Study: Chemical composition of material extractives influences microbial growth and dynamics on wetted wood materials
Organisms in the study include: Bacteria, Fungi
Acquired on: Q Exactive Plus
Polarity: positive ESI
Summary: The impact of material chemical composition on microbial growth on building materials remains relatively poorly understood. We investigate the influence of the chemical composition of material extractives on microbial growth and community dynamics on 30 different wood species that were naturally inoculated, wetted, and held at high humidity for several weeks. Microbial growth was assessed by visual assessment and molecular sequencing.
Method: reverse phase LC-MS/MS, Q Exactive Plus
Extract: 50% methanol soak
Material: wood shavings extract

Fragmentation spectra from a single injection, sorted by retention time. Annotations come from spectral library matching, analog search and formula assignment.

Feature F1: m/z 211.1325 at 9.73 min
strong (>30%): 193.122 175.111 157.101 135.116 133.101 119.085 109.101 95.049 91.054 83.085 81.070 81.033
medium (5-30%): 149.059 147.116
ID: The ion is C12H19O3+. (p = 1.00)

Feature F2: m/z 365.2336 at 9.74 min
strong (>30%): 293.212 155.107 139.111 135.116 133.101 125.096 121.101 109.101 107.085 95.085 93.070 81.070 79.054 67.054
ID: Main product ions: 95.085 C7H11+, 93.070 C7H9+, 81.070 C6H9+, 67.054 C5H7+. Precursor ion composition C21H33O5+; no structure assigned.

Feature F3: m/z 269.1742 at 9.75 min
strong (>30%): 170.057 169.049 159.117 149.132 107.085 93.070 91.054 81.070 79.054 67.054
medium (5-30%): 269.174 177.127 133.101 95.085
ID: Assigned ions: 149.132 C11H17+, 93.070 C7H9+, 81.070 C6H9+. The ion is C15H25O4+. (p = 1.00)

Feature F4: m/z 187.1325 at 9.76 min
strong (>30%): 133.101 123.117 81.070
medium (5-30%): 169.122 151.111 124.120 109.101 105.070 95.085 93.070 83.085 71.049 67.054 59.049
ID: Main product ions: 133.101 C10H13+, 123.117 C9H15+, 81.070 C6H9+. Likely formula C10H18O3 ([M+H]+, ion C10H19O3+). (p = 0.95)

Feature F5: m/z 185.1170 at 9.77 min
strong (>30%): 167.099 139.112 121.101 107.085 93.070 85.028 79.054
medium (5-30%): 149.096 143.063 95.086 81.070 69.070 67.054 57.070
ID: Ion formula probably C10H17O3+. (p = 0.81)

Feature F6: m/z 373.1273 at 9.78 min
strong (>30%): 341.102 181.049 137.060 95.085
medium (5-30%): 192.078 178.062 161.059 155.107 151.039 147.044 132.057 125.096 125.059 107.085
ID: Formula only (level 4): C20H20O7, [M+H]+.

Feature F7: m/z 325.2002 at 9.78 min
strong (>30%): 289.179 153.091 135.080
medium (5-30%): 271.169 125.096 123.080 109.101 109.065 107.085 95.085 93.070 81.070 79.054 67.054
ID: Fragment formulas: 289.179 C18H25O3+, 135.080 C9H11O+, 123.080 C8H11O+, 109.065 C7H9O+. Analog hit: FA 18:2;O3 | [M+H-H2O]+ | delta +13.9793 | +O -H2. That gives C18H29O5+. The formula is firmer than the structure.

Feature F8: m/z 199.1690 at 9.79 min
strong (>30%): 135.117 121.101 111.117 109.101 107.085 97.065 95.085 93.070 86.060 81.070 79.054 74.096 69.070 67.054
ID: The ion is C12H23O2+. (p = 1.00)

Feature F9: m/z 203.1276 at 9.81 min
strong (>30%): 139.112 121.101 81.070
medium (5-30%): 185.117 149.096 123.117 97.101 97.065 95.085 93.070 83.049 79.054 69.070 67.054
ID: Assigned ions: 139.112 C9H15O+, 121.101 C9H13+, 97.065 C6H9O+, 93.070 C7H9+, 81.070 C6H9+, 69.070 C5H9+. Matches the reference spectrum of Sebacic acid. Formula C10H18O4, ion [M+H]+, structure O=C(O)CCCCCCCCC(=O)O.

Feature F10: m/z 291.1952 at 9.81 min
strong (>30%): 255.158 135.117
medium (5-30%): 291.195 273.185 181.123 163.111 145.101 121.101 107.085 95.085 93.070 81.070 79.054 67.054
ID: The ion is C18H27O3+. (p = 1.00)

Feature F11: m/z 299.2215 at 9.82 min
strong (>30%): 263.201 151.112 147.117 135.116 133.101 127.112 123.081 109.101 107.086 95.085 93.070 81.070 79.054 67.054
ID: Likely formula C17H30O4 ([M+H]+, ion C17H31O4+). (p = 0.84)

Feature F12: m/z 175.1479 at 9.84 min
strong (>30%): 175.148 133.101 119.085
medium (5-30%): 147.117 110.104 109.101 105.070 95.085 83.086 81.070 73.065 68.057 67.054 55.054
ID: The ion is C13H19+. (p = 1.00).
Ranked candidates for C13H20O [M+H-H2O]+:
  2,5,5-trimethyl-1,3,6,7-tetrahydronaphthalen-2-ol, CC1(O)CC=C2C(=CCCC2(C)C)C1 0.12
  CC1=CC2=CC(O)CC(C)(C)C2CC1 (in silico) 0.03
  something else 0.85

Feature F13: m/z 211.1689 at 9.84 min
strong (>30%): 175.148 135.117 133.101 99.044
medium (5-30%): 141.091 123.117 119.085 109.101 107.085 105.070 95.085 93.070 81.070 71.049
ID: Main product ions: 135.117 C10H15+, 99.044 C5H7O2+. Likely formula C13H22O2 ([M+H]+, ion C13H23O2+). (p = 0.95)

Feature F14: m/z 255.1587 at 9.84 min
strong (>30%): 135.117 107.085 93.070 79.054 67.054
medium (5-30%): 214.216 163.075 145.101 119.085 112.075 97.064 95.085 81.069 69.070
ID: Peaks explained: 145.101 C11H13+, 135.117 C10H15+, 107.085 C8H11+, 93.070 C7H9+, 79.054 C6H7+, 67.054 C5H7+. The ion is C14H23O4+. (p = 0.99)

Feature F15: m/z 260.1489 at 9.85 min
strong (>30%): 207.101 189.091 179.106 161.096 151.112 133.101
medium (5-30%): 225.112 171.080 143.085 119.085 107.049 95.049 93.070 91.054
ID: Level 3: related to the [M+NH4]+ ion of 4-Oxododecanedioic acid, O=C(O)CCCCCCCC(=O)CCC(=O)O, with -H2 (-2.0157 Da). Formula C12H18O5, [M+NH4]+. Treat the relationship as a lead only.

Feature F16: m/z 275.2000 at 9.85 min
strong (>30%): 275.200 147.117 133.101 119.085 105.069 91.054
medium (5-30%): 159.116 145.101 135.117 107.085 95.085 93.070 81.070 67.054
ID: The ion is C18H27O2+. (p = 1.00)

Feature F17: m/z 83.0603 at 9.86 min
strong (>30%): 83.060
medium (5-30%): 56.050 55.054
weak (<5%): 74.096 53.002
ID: Likely formula C4H6N2 ([M+H]+, ion C4H7N2+). (p = 0.96).
Ranked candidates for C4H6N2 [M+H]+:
  Fomepizole, Cc1cn[nH]c1 0.38
  4-methylimidazole, Cc1cnc[nH]1 0.07
  something else 0.55

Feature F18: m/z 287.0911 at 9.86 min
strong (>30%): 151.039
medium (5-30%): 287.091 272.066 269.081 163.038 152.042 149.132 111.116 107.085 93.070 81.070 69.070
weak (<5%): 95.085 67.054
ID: Peaks explained: 163.038 C9H7O3+, 151.039 C8H7O3+, 93.070 C7H9+, 69.070 C5H9+. Likely formula C16H14O5 ([M+H]+, ion C16H15O5+). (p = 0.92)

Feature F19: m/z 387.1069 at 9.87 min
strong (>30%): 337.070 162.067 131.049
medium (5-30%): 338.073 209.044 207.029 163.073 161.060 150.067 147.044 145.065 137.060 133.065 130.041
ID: [M+H]+ of Cleomiscosin A (C20H18O8); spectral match. COc1cc(C2Oc3c(OC)cc4ccc(=O)oc4c3OC2CO)ccc1O

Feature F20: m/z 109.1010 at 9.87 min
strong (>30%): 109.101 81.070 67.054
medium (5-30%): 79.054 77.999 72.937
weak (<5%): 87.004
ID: Main product ions: 81.070 C6H9+, 79.054 C6H7+, 67.054 C5H7+. The ion is C8H13+. (p = 1.00)

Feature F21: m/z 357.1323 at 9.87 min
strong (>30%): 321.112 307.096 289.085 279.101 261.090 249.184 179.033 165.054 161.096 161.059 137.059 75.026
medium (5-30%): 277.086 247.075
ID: Peaks explained: 307.096 C19H15O4+, 289.085 C19H13O3+, 165.054 C9H9O3+, 161.096 C11H13O+, 161.059 C10H9O2+, 137.059 C8H9O2+. The ion is C20H21O6+. (p = 0.98)

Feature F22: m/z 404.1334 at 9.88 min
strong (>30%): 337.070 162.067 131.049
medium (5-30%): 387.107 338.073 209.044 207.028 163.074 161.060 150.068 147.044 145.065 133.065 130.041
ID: [M+NH4]+ of C20H18O8: Cleomiscosin A, COc1cc(C2Oc3c(OC)cc4ccc(=O)oc4c3OC2CO)ccc1O, or an isomer much like it. Likely class: Coumarinolignans. (p = 0.91).
Ranked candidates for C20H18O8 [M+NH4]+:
  Cleomiscosin A, COc1cc(C2Oc3c(OC)cc4ccc(=O)oc4c3OC2CO)ccc1O 0.36
  Cleomiscosin B, COc1cc(C2Oc3c(c(OC)cc4ccc(=O)oc34)OC2CO)ccc1O 0.19
  COc1ccc(C2Oc3c(OC)cc4ccc(=O)oc4c3OC2CO)cc1O 0.05
  something else 0.40

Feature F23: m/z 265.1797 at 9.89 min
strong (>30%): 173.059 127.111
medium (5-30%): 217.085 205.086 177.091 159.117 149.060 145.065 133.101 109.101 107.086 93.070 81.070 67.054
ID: Fragment formulas: 145.065 C10H9O+, 127.111 C8H15O+. The ion is C16H25O3+. (p = 0.98)

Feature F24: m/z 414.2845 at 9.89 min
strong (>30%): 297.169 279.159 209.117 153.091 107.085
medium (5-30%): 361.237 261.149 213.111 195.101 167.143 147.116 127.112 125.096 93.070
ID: Main product ions: 297.169 C16H25O5+, 213.111 C11H17O4+, 209.117 C12H17O3+, 153.091 C9H13O2+, 125.096 C8H13O+, 107.085 C8H11+. Likely formula C22H36O6 ([M+NH4]+, ion C22H40NO6+). (p = 0.91)

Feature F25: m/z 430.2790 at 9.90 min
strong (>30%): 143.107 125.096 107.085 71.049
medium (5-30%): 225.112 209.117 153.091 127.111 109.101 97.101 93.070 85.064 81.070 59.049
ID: Likely formula C22H36O7 ([M+NH4]+, ion C22H40NO7+). (p = 0.93)

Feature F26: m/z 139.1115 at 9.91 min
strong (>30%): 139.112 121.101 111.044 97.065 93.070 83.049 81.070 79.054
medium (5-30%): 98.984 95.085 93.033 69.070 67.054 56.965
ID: The ion is C9H15O+. (p = 1.00)

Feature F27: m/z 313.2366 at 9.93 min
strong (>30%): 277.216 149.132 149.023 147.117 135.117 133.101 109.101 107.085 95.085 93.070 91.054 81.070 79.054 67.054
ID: The ion is C18H33O4+. (p = 1.00)

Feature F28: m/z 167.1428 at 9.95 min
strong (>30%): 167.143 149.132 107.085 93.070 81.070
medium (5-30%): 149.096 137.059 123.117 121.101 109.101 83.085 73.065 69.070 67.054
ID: Peaks explained: 149.132 C11H17+, 121.101 C9H13+, 107.085 C8H11+, 93.070 C7H9+, 81.070 C6H9+, 73.065 C4H9O+. The ion is C11H19O+. (p = 1.00) Possibly an in-source product of F24.

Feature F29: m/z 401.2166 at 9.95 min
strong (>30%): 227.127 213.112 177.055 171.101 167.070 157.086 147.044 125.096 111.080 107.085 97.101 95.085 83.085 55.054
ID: Assigned ions: 213.112 C11H17O4+, 171.101 C9H15O3+, 125.096 C8H13O+, 111.080 C7H11O+, 97.101 C7H13+, 83.085 C6H11+. The ion is C20H33O8+. (p = 0.96)

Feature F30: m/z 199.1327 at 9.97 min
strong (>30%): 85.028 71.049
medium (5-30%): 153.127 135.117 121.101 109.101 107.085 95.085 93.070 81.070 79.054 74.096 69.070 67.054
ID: Likely formula C11H18O3 ([M+H]+, ion C11H19O3+). (p = 0.91)
